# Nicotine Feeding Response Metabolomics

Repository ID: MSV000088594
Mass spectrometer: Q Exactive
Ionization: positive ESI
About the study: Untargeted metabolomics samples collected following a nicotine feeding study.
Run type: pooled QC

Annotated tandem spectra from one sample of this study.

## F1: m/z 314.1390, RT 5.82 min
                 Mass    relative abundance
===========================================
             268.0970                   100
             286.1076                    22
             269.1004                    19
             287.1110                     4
[M+H]+ of C18H19NO4: Coumarin 314, CCOC(=O)c1cc2cc3c4c(c2oc1=O)CCCN4CCC3. Class: Coumarins and derivatives.
Peak assignments: 268.0970: C16H14NO3+; 286.1076: C16H16NO4+
Possible structures for C18H19NO4 [M+H]+ (probability): Coumarin 314, CCOC(=O)c1cc2cc3c4c(c2oc1=O)CCCN4CCC3 0.94; not listed 0.06

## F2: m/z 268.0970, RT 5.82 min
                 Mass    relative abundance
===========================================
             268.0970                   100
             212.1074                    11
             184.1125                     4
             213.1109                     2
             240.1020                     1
Ion formula C16H14NO3+; adduct and structure open. Class: Coumarins and derivatives.
Peak assignments: 184.1125: C13H14N+; 212.1074: C14H14NO+; 240.1020: C15H14NO2+; 268.0970: C16H14NO3+ (precursor)
Possible structures for C16H15NO4 [M+H-H2O]+ (probability): Coumarin 343, O=C(O)c1cc2cc3c4c(c2oc1=O)CCCN4CCC3 0.30; not listed 0.70

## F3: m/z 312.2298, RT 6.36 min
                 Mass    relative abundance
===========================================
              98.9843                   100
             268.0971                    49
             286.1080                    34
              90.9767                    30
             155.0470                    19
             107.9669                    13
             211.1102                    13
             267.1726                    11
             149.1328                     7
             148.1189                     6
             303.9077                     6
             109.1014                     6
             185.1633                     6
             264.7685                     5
Ion formula C16H35KNO2+; adduct and structure open. Another ion of the same compound would help confirm this.
Peak assignments: 98.9843: C2H4KO2+; 109.1014: C8H13+; 149.1328: C11H17+; 155.0470: C6H12KO2+; 211.1102: C10H20KO2+; 267.1726: C14H28KO2+

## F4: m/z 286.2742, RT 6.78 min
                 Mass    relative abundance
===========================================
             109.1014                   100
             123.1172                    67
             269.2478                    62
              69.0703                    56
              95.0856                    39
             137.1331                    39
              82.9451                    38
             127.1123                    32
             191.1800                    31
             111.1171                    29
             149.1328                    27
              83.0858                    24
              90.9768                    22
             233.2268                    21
C17H36NO2+; most likely C17H32O2 as [M+NH4]+. No structure assigned.
Peak assignments: 69.0703: C5H9+; 83.0858: C6H11+; 95.0856: C7H11+; 109.1014: C8H13+; 111.1171: C8H15+; 123.1172: C9H15+; 127.1123: C8H15O+; 137.1331: C10H17+; 149.1328: C11H17+; 191.1800: C14H23+; 233.2268: C17H29+; 269.2478: C17H33O2+

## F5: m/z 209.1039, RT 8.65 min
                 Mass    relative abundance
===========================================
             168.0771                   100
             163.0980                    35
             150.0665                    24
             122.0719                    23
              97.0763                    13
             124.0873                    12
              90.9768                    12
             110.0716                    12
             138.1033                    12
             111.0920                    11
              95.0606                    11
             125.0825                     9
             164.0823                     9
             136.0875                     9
Ion formula probably C9H13N4O2+.
Peak assignments: 95.0606: C5H7N2+; 97.0763: C5H9N2+; 110.0716: C5H8N3+; 111.0920: C6H11N2+; 122.0719: C6H8N3+; 124.0873: C6H10N3+; 125.0825: C5H9N4+; 136.0875: C7H10N3+; 138.1033: C7H12N3+; 150.0665: C7H8N3O+; 163.0980: C8H11N4+; 164.0823: C8H10N3O+; 168.0771: C7H10N3O2+
